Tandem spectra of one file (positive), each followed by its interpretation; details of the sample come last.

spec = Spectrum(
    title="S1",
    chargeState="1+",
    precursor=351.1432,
    data=[(119.086,149,"C9H11+"),(123.080,156,"C8H11O+"),(131.085,133,"C10H11+"),(135.080,144,"C9H11O+"),(157.101,151,"C12H13+ loss of C6H10O7"),(159.116,130,"C12H15+ loss of C6H8O7"),(161.096,181,"C11H13O+ loss of C7H10O6"),(171.117,165,"C13H15+ loss of C5H8O7"),(177.091,130,"C11H13O2+ loss of C7H10O5"),(185.096,179,"C13H13O+ loss of C5H10O6"),(187.112,148,"C13H15O+ loss of C5H8O6"),(199.112,195,"C14H15O+ loss of C4H8O6"),(201.127,145,"C14H17O+ loss of C4H6O6"),(213.128,124,"C15H17O+ loss of C3H6O6"),(231.138,140,"C15H19O2+ loss of C3H4O5"),(241.122,207,"C16H17O2+ loss of C2H6O5"),(243.138,188,"C16H19O2+ loss of C2H4O5"),(245.117,141,"C15H17O3+ loss of C3H6O4"),(259.132,122,"C16H19O3+ loss of C2H4O4"),(269.117,123,"C17H17O3+ loss of CH6O4"),(269.153,142),(271.133,206,"C17H19O3+ loss of CH4O4"),(273.149,130,"C17H21O3+ loss of CH2O4"),(287.128,307,"C17H19O4+ loss of CH2O2 + H2O"),(287.164,131),(289.143,182,"C17H21O4+ loss of CH2O3"),(305.138,223,"C17H21O5+ loss of CH2O2"),(315.121,197,"C18H19O5+ loss of 2 H2O"),(315.158,162),(317.138,267),(333.133,339,"C18H21O6+ loss of H2O"),(333.170,231),(334.132,151),(334.167,200),(335.149,259),(351.142,999,"precursor")]
)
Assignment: The ion is C18H23O7+. RT 5.2 min.

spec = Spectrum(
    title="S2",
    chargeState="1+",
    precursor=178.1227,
    data=[(88.022,13),(91.054,143,"C7H7+ loss of C4H9NO"),(92.058,11),(105.070,13),(107.085,10),(119.049,474,"C8H7O+ loss of C3H9N"),(119.086,12),(120.052,54),(128.951,12),(133.101,21,"C10H13+ loss of CH3NO"),(161.096,14),(178.123,999,"precursor")]
)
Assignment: The ion is C11H16NO+. RT 5.3 min.

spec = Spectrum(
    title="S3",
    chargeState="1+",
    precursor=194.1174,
    data=[(89.060,14),(93.070,17),(107.049,41,"C7H7O+ loss of C4H9NO"),(107.086,30,"C8H11+ loss of C3H5NO2"),(121.065,20),(121.101,24),(135.044,571,"C8H7O2+ loss of C3H9N"),(135.080,22,"C9H11O+ loss of C2H5NO"),(135.117,19),(136.047,58),(149.060,16),(149.096,29),(170.973,12),(177.091,22,"C11H13O2+ loss of NH3"),(194.118,999,"precursor")]
)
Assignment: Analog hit: Dimoxamine | CCC(N)Cc1cc(OC)c(C)cc1OC | [M+H]+ | delta -30.0470 | -C2H6. 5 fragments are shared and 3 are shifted. Likely C11H15NO2, observed as [M+H]+. Treat the relationship as a lead only. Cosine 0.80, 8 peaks. RT 5.3 min.

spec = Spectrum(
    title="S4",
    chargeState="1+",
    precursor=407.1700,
    data=[(89.060,155,"C4H9O2+"),(91.054,138,"C7H7+"),(93.070,76,"C7H9+"),(95.086,139,"C7H11+"),(109.065,159,"C7H9O+"),(119.086,114,"C9H11+"),(133.101,147,"C10H13+"),(157.102,146,"C12H13+"),(161.096,80,"C11H13O+"),(163.075,121,"C10H11O2+"),(225.127,190,"C16H17O+ loss of C5H10O7"),(229.122,143,"C15H17O2+ loss of C6H10O6"),(239.107,127,"C16H15O2+ loss of C5H12O6"),(239.143,78,"C17H19O+ loss of C4H8O7"),(269.116,128,"C17H17O3+ loss of C4H10O5"),(283.133,171,"C18H19O3+ loss of C3H8O5"),(297.112,107,"C18H17O4+ loss of C3H10O4"),(297.148,175,"C19H21O3+ loss of C2H6O5"),(315.160,132,"C19H23O4+ loss of C2H4O4"),(327.160,190,"C20H23O4+ loss of CH4O4"),(329.139,123,"C19H21O5+ loss of C2H6O3"),(343.154,212,"C20H23O5+ loss of CH2O2 + H2O"),(344.152,145),(345.133,147,"C19H21O6+ loss of C2H6O2"),(345.170,135,"C20H25O5+ loss of CH2O3"),(355.156,77),(361.165,159,"C20H25O6+ loss of CH2O2"),(371.149,160,"C21H23O6+ loss of 2 H2O"),(373.127,186,"C20H21O7+ loss of CH6O"),(373.166,182),(375.143,147,"C20H23O7+ loss of CH4O"),(389.160,241,"C21H25O7+ loss of H2O"),(390.158,158),(391.134,79),(391.176,181),(407.168,999,"precursor")]
)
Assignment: C21H27O8+; most likely C21H26O8 as [M+H]+. No structure assigned. RT 5.3 min.

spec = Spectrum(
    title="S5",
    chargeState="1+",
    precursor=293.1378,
    data=[(93.070,88,"C7H9+"),(105.070,201,"C8H9+ loss of C8H12O5"),(107.086,189,"C8H11+ loss of C8H10O5"),(109.066,74,"C7H9O+ loss of C9H12O4"),(119.086,175,"C9H11+ loss of C7H10O5"),(121.065,81,"C8H9O+ loss of C8H12O4"),(124.076,72),(131.086,98,"C10H11+ loss of C6H10O5"),(133.101,165,"C10H13+ loss of C6H8O5"),(137.096,72,"C9H13O+ loss of C7H8O4"),(143.085,93,"C11H11+ loss of C5H10O5"),(145.101,167,"C11H13+ loss of C5H8O5"),(147.080,94,"C10H11O+ loss of C6H10O4"),(157.102,89,"C12H13+ loss of C4H8O5"),(159.117,222,"C12H15+ loss of C4H6O5"),(161.097,76,"C11H13O+ loss of C5H8O4"),(166.122,81),(171.117,102,"C13H15+ loss of C3H6O5"),(173.096,181,"C12H13O+ loss of C4H8O4"),(173.133,78,"C13H17+ loss of C3H4O5"),(177.091,77,"C11H13O2+ loss of C5H8O3"),(187.112,228,"C13H15O+ loss of C3H6O4"),(189.127,84,"C13H17O+ loss of C3H4O4"),(201.090,75,"C13H13O2+ loss of C3H8O3"),(201.128,194,"C14H17O+ loss of C2H4O4"),(219.137,72,"C14H19O2+ loss of C2H2O3"),(229.123,282,"C15H17O2+ loss of CH2O2 + H2O"),(233.117,100,"C14H17O3+ loss of C2H4O2"),(247.133,313,"C15H19O3+ loss of CH2O2"),(248.128,171),(257.115,142),(262.107,99),(275.129,309,"C16H19O4+ loss of H2O"),(276.124,306),(276.161,101),(293.137,999,"precursor")]
)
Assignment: The ion is C16H21O5+. RT 5.3 min.

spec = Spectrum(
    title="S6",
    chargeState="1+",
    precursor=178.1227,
    data=[(88.022,12),(91.054,147,"C7H7+ loss of C4H9NO"),(105.070,11),(119.049,486,"C8H7O+ loss of C3H9N"),(119.086,15),(120.053,56),(133.065,10),(133.101,17),(161.060,14),(161.096,11),(178.123,999,"precursor")]
)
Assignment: The ion is C11H16NO+. RT 5.4 min.

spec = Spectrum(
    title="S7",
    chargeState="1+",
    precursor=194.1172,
    data=[(107.049,46,"C7H7O+ loss of C4H9NO"),(107.086,30,"C8H11+ loss of C3H5NO2"),(121.101,15),(135.044,555,"C8H7O2+ loss of C3H9N"),(135.080,19),(135.117,30,"C10H15+ loss of CHNO2"),(136.047,57),(149.060,13),(149.096,19),(170.974,12),(177.091,15),(194.118,999,"precursor")]
)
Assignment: The ion is C11H16NO2+. RT 5.4 min.

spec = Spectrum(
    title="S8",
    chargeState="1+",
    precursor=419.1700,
    data=[(93.070,46,"C7H9+"),(95.086,48,"C7H11+"),(105.070,99,"C8H9+"),(107.085,64,"C8H11+"),(123.081,49,"C8H11O+"),(125.060,43,"C7H9O2+"),(133.101,45,"C10H13+"),(135.080,49,"C9H11O+"),(143.086,48,"C11H11+"),(157.101,48,"C12H13+"),(159.081,48,"C11H11O+"),(161.096,58,"C11H13O+"),(169.101,57,"C13H13+"),(171.116,56,"C13H15+"),(175.112,43,"C12H15O+"),(187.112,64,"C13H15O+"),(201.091,63,"C13H13O2+"),(223.149,43,"C17H19+ loss of C5H8O8"),(225.128,43,"C16H17O+ loss of C6H10O7"),(229.122,48,"C15H17O2+ loss of C7H10O6"),(267.137,52,"C18H19O2+ loss of C4H8O6"),(287.126,44),(309.148,53,"C20H21O3+ loss of C2H6O5"),(355.156,93,"C21H23O5+ loss of CH2O2 + H2O"),(357.172,107,"C21H25O5+ loss of CH2O3"),(373.165,54,"C21H25O6+ loss of CH2O2"),(374.163,43),(375.181,49,"C21H27O6+ loss of CO2"),(379.135,46),(384.145,45),(401.157,181,"C22H25O7+ loss of H2O"),(401.203,43),(402.153,49),(402.196,106),(402.262,43),(419.167,999,"precursor")]
)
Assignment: The ion is C22H27O8+. RT 5.4 min.

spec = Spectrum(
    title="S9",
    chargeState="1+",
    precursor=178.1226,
    data=[(88.022,13),(91.054,170,"C7H7+ loss of C4H9NO"),(92.058,17),(105.070,10),(119.049,476,"C8H7O+ loss of C3H9N"),(119.086,13),(120.052,59),(128.951,11),(133.101,22,"C10H13+ loss of CH3NO"),(151.075,10),(161.060,13),(161.096,14),(178.123,999,"precursor")]
)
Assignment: The ion is C11H16NO+. RT 5.5 min.

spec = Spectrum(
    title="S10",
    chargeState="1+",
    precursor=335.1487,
    data=[(93.070,149,"C7H9+"),(95.049,73,"C6H7O+"),(95.085,69,"C7H11+"),(109.065,70,"C7H9O+"),(119.085,121,"C9H11+"),(123.081,117,"C8H11O+"),(131.085,73,"C10H11+"),(135.081,73,"C9H11O+"),(145.101,125,"C11H13+ loss of C7H10O6"),(157.101,132,"C12H13+ loss of C6H10O6"),(159.117,123,"C12H15+ loss of C6H8O6"),(173.133,71,"C13H17+ loss of C5H6O6"),(183.117,126,"C14H15+ loss of C4H8O6"),(185.096,132,"C13H13O+ loss of C5H10O5"),(189.091,118,"C12H13O2+ loss of C6H10O4"),(197.133,117,"C15H17+ loss of C3H6O6"),(199.113,71,"C14H15O+ loss of C4H8O5"),(211.113,71,"C15H15O+ loss of C3H8O5"),(211.148,110,"C16H19+ loss of C2H4O6"),(215.107,144,"C14H15O2+ loss of C4H8O4"),(215.143,106,"C15H19O+ loss of C3H4O5"),(225.128,122,"C16H17O+ loss of C2H6O5"),(229.123,286,"C15H17O2+ loss of C3H6O4"),(243.136,207,"C16H19O2+ loss of C2H4O4"),(253.122,119,"C17H17O2+ loss of CH6O4"),(257.117,120,"C16H17O3+ loss of C2H6O3"),(271.133,311,"C17H19O3+ loss of CH2O2 + H2O"),(289.144,245,"C17H21O4+ loss of CH2O2"),(299.127,149,"C18H19O4+ loss of 2 H2O"),(299.160,73),(317.139,431,"C18H21O5+ loss of H2O"),(317.175,140),(318.136,243),(318.173,171),(319.155,193),(335.148,999,"precursor")]
)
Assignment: The ion is C18H23O6+. RT 5.5 min.

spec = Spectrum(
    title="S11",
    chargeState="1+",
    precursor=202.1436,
    data=[(79.054,63,"C6H7+ loss of C4H13NO3"),(81.070,28),(83.086,110,"C6H11+ loss of C4H9NO3"),(91.054,24),(93.070,54,"C7H9+ loss of C3H11NO3"),(97.101,346,"C7H13+ loss of C3H7NO3"),(98.105,41),(107.086,336,"C8H11+ loss of C2H9NO3"),(108.089,27),(109.101,26),(124.112,83,"C8H14N+ loss of C2H6O3"),(125.096,548,"C8H13O+ loss of C2H7NO2"),(126.099,46),(135.080,224,"C9H11O+ loss of CH9NO2"),(136.084,30),(142.123,135,"C8H16NO+ loss of C2H4O2"),(152.107,75,"C9H14NO+ loss of CH6O2"),(153.091,228,"C9H13O2+ loss of CH7NO"),(154.094,28),(157.102,28),(157.123,35),(170.118,999,"C9H16NO2+ loss of CH4O"),(171.102,35),(171.121,129)]
)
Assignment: C10H20NO3+; most likely C10H19NO3 as [M+H]+. No structure assigned. RT 5.5 min.
Chance of each structure for C10H19NO3 [M+H]+: methyl 9-amino-9-oxononanoate, COC(=O)CCCCCCCC(N)=O (0.42); 10-amino-10-oxodecanoic acid, NC(=O)CCCCCCCCC(=O)O (0.03); 8-amino-3,6-dimethyl-8-oxooctanoic acid, CC(CCC(C)CC(=O)O)CC(N)=O (0.03); none of these (0.52)

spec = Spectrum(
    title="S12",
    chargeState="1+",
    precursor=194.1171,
    data=[(89.060,12),(93.070,12),(107.049,37,"C7H7O+ loss of C4H9NO"),(107.086,17),(121.101,13),(135.044,563,"C8H7O2+ loss of C3H9N"),(135.080,27,"C9H11O+ loss of C2H5NO"),(135.117,16),(136.047,56),(149.096,25,"C10H13O+ loss of CH3NO"),(177.090,20),(194.117,999,"precursor")]
)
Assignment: The ion is C11H16NO2+. RT 5.5 min.

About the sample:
Source given for the study: environmental samples
Mass spectrometer: Q Exactive
Study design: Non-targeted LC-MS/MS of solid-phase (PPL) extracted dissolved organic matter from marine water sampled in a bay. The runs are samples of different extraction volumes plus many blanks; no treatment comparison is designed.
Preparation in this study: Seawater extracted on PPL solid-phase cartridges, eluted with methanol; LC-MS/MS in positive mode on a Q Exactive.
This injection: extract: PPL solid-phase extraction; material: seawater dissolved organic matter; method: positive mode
Dataset: Marine DOM Hawaii K-Bay Survey
